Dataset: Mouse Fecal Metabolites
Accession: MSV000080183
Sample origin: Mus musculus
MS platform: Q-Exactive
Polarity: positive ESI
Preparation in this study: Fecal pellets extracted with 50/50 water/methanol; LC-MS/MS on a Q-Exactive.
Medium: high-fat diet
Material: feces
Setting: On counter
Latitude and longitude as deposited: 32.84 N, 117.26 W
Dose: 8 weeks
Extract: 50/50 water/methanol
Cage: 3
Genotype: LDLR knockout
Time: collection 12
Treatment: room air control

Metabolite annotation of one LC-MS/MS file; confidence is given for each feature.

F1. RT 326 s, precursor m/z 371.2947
81.0699 = 32 (C6H9+)
93.0698 = 16 (C7H9+)
95.0855 = 32 (C7H11+)
105.0698 = 13 (C8H9+)
107.0855 = 26 (C8H11+)
109.1012 = 25 (C8H13+)
115.0753 = 11 (C6H11O2+)
119.0856 = 17 (C9H11+)
121.1012 = 26 (C9H13+)
133.1012 = 22 (C10H13+)
135.1169 = 31 (C10H15+)
145.1013 = 11 (C11H13+)
147.1168 = 27 (C11H15+)
149.1324 = 25 (C11H17+)
159.1167 = 14 (C12H15+)
161.1323 = 28 (C12H17+)
163.1478 = 13 (C12H19+)
175.1482 = 18 (C13H19+)
189.1638 = 11 (C14H21+)
201.1643 = 15 (C15H21+)
211.1482 = 13 (C16H19+)
215.1791 = 23 (C16H23+)
235.1689 = 17 (C15H23O2+)
261.1844 = 17 (C17H25O2+)
321.2572 = 15 (C24H33+ loss of CH6O2)
339.2678 = 13 (C24H35O+ loss of CH4O)
355.2630 = 21 (C24H35O2+ loss of CH4)
371.2953 = 100 (C25H39O2+ precursor)
Interpretation: Composition C25H39O2+; not identified further. Likely class: Steroids and steroid derivatives.

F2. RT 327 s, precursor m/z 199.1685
55.0547 = 62 (C4H7+)
57.0703 = 36 (C4H9+)
67.0546 = 13 (C5H7+)
69.0701 = 88 (C5H9+)
71.0857 = 25 (C5H11+)
74.0966 = 21
79.0544 = 9 (C6H7+)
81.0700 = 47 (C6H9+)
83.0856 = 100 (C6H11+)
85.0648 = 10 (C5H9O+)
85.1012 = 12 (C6H13+)
93.0698 = 25 (C7H9+)
95.0855 = 32 (C7H11+)
97.0648 = 23 (C6H9O+)
97.1012 = 67 (C7H13+)
107.0855 = 47 (C8H11+ loss of C4H12O2)
109.1012 = 15 (C8H13+ loss of C4H10O2)
111.0805 = 19 (C7H11O+ loss of C5H12O)
121.1012 = 32 (C9H13+ loss of C3H10O2)
123.1169 = 10 (C9H15+ loss of C3H8O2)
125.0962 = 20 (C8H13O+ loss of C4H10O)
131.9744 = 24
135.1170 = 13 (C10H15+ loss of C2H8O2)
139.1119 = 9 (C9H15O+ loss of C3H8O)
149.9847 = 12
163.1480 = 82 (C12H19+ loss of 2 H2O)
164.1515 = 14
181.1587 = 27 (C12H21O+ loss of H2O)
Interpretation: Composition C12H23O2+; not identified further.
Chance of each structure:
- 5-Dodecanolide, CCCCCCCC1CCCC(=O)O1 as [M+H]+ (30%)
- 3-hydroxylauric acid, CCCCCCCCCC(O)CC(=O)O as [M+H-H2O]+ (3%)
- something else (67%)

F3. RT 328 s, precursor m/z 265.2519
55.0546 = 24 (C4H7+)
57.0703 = 23 (C4H9+)
67.0545 = 26 (C5H7+)
69.0701 = 61 (C5H9+)
71.0857 = 13 (C5H11+)
79.0543 = 9 (C6H7+)
81.0699 = 55 (C6H9+)
83.0855 = 56 (C6H11+)
85.1011 = 8 (C6H13+)
93.0698 = 20 (C7H9+)
95.0854 = 66 (C7H11+)
97.0647 = 10 (C6H9O+)
97.1011 = 52 (C7H13+)
107.0854 = 20 (C8H11+)
109.1011 = 39 (C8H13+)
111.0804 = 8 (C7H11O+)
111.1167 = 24 (C8H15+)
121.1012 = 44 (C9H13+)
123.1168 = 19 (C9H15+)
135.1169 = 42 (C10H15+)
137.1326 = 9 (C10H17+)
149.1324 = 27 (C11H17+)
151.1481 = 10 (C11H19+)
163.1479 = 17 (C12H19+)
177.1637 = 11 (C13H21+ loss of C5H12O)
247.2414 = 58 (C18H31+ loss of H2O)
248.2448 = 15
265.2519 = 100 (C18H33O+ precursor)
Interpretation: Composition C18H33O+; not identified further. Likely class: Fatty Acyls.

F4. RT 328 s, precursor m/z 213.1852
55.0546 = 42 (C4H7+)
57.0703 = 56 (C4H9+)
67.0545 = 18 (C5H7+)
69.0701 = 100 (C5H9+)
71.0857 = 38 (C5H11+)
79.0543 = 12 (C6H7+)
81.0699 = 55 (C6H9+)
83.0856 = 75 (C6H11+)
85.0648 = 11 (C5H9O+)
85.1011 = 22 (C6H13+)
93.0698 = 34 (C7H9+)
95.0854 = 71 (C7H11+)
97.0648 = 34 (C6H9O+)
97.1011 = 81 (C7H13+)
107.0855 = 45 (C8H11+)
109.1012 = 26 (C8H13+)
111.0804 = 28 (C7H11O+)
111.1168 = 24 (C8H15+)
115.0754 = 10 (C6H11O2+ loss of C7H14)
121.1012 = 76
123.1167 = 11 (C9H15+ loss of C4H10O2)
125.0962 = 26 (C8H13O+ loss of C5H12O)
135.1169 = 45 (C10H15+ loss of C3H10O2)
139.1118 = 29 (C9H15O+ loss of C4H10O)
153.1272 = 11 (C10H17O+ loss of C3H8O)
177.1637 = 99 (C13H21+ loss of 2 H2O)
178.1671 = 20
195.1745 = 34 (C13H23O+ loss of H2O)
Interpretation: Composition C13H25O2+; not identified further.
Chance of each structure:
- 13-Hydroxytridecanoic acid, O=C(O)CCCCCCCCCCCCO as [M+H-H2O]+ (4%)
- delta-Tridecalactone, CCCCCCCCC1CCCC(=O)O1 as [M+H]+ (4%)
- 8-hydroxytridecanoic acid, CCCCCC(O)CCCCCCC(=O)O as [M+H-H2O]+ (3%)
- something else (89%)

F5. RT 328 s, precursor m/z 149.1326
56.0499 = 15
67.0294 = 23
67.0545 = 12 (C5H7+ loss of C6H10)
67.9353 = 8
68.0497 = 7
69.0702 = 10 (C5H9+ loss of C6H8)
79.0543 = 16 (C6H7+ loss of C5H10)
81.0700 = 34 (C6H9+ loss of C5H8)
91.0542 = 20 (C7H7+ loss of C4H10)
93.0698 = 65 (C7H9+ loss of C4H8)
95.0855 = 11 (C7H11+ loss of C4H6)
104.0528 = 18
107.0603 = 9
107.0855 = 57 (C8H11+ loss of C3H6)
108.0558 = 8
109.0761 = 18
110.0717 = 13
110.0839 = 15
111.0792 = 21
121.1011 = 27 (C9H13+ loss of C2H4)
122.0714 = 12
123.0930 = 6
126.9734 = 6
133.0318 = 12
133.0776 = 8
134.0714 = 6
140.9512 = 7
149.1325 = 100 (C11H17+ precursor)
Interpretation: Composition C11H17+; not identified further.
Chance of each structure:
- Nopol, CC1(C)C2CC=C(CCO)C1C2 as [M+H-H2O]+ (26%)
- 3-(1z-butenyl)-4-vinylcyclopentene, C=CC1CC=CC1C=CCC as [M+H]+ (7%)
- Ectocarpene, CCC=CC1C=CCC=CC1 as [M+H]+ (6%)
- something else (61%)
